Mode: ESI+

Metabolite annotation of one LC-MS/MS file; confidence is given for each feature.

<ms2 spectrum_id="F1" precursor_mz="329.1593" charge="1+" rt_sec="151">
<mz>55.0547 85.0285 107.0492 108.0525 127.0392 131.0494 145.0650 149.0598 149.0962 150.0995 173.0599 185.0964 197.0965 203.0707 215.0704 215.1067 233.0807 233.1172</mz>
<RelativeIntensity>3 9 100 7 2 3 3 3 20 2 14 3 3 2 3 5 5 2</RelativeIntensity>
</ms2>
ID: Fragments: 149.0962 C10H13O+, 107.0492 C7H7O+. Ion C16H25O7+, likely [M+H]+ of C16H24O7; structure open. (p = 0.99).
Structure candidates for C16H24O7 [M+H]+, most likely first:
- Rhododendrin, CC(CCc1ccc(O)cc1)OC1OC(CO)C(O)C(O)C1O: 47%
- CC(O)CCc1ccc(OC2OC(CO)C(O)C(O)C2O)cc1: 10%
- other: 43%

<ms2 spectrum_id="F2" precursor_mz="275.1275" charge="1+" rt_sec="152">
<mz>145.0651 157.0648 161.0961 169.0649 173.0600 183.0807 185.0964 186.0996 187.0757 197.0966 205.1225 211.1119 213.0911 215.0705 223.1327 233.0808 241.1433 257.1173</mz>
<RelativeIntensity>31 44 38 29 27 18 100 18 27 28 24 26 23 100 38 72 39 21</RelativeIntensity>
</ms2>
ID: Assigned ions: 233.0808 C13H13O4+, 215.0705 C13H11O3+, 185.0964 C13H13O+. Level 4: C16H19O4+.

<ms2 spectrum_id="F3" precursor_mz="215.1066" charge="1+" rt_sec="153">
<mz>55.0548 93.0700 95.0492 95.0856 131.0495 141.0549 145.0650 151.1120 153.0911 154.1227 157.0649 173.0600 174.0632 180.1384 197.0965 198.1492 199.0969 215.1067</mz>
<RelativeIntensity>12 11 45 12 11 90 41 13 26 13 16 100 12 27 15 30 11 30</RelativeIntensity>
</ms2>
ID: Peaks explained: 197.0965 C14H13O+, 173.0600 C11H9O2+, 157.0649 C11H9O+, 145.0650 C10H9O+, 95.0492 C6H7O+, 55.0548 C4H7+. The ion is C14H15O2+. (p = 0.97)

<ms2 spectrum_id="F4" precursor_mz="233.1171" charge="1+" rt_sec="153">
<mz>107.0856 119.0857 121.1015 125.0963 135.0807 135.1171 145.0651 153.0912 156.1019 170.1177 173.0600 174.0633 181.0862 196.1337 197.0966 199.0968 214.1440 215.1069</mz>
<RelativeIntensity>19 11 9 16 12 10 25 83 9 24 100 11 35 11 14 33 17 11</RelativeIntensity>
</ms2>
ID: Main product ions: 181.0862 C10H13O3+, 173.0600 C11H9O2+, 153.0912 C9H13O2+. Ion C14H17O3+, likely [M+H]+ of C14H16O3; structure open. (p = 0.91)

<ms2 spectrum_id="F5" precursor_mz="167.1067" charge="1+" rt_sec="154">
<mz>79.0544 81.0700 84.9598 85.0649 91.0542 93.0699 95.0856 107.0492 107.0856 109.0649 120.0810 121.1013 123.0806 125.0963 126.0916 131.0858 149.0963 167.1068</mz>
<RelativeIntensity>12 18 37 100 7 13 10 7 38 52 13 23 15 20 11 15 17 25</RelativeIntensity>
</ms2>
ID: Fragments: 109.0649 C7H9O+, 85.0649 C5H9O+. The ion is best explained as C10H15O2+.

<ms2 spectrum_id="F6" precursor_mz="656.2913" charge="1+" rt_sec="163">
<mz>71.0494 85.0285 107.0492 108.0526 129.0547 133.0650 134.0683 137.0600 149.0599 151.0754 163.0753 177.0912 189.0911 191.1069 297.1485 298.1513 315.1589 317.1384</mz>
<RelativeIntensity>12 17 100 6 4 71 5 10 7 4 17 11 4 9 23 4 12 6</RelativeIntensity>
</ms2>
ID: Fragments: 297.1485 C19H21O3+, 163.0753 C10H11O2+, 133.0650 C9H9O+, 107.0492 C7H7O+. Ion C31H46NO14+, likely [M+NH4]+ of C31H42O14; structure open. (p = 0.99)

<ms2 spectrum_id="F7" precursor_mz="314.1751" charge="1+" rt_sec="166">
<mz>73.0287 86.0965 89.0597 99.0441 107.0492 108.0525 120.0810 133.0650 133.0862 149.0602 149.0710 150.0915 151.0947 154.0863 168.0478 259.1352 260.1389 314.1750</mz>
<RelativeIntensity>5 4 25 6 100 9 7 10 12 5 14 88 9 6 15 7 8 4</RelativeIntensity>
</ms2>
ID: Peaks explained: 154.0863 C8H12NO2+, 150.0915 C9H12NO+, 133.0650 C9H9O+, 120.0810 C8H10N+, 107.0492 C7H7O+, 99.0441 C5H7O2+. The ion is C19H24NO3+. (p = 1.00)

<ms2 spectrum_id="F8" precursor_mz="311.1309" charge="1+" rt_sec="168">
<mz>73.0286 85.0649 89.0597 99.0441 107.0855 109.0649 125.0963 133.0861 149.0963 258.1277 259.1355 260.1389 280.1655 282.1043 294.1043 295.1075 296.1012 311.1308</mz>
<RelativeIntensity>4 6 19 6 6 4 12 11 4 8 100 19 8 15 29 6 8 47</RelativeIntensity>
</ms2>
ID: Desloratadine, Clc1ccc2c(c1)CCc1cccnc1C2=C1CCNCC1 or a close isomer (C19H19ClN2, [M+H]+). (p = 0.96).
Structure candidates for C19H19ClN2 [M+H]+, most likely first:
- Desloratadine, Clc1ccc2c(c1)CCc1cccnc1C2=C1CCNCC1: 45%
- Clc1ccc2c(n1)C(=C1CCNCC1)c1ccccc1CC2: 10%
- Clc1ccc2c(c1)CC(=C1CCNCC1)c1ncccc1C2: 6%
- Clc1ccnc2c1CCc1ccccc1C2=C1CCNCC1: 4%
- Clc1ccc2c(c1)CCc1ccncc1C2=C1CCNCC1: 4%
- other: 31%
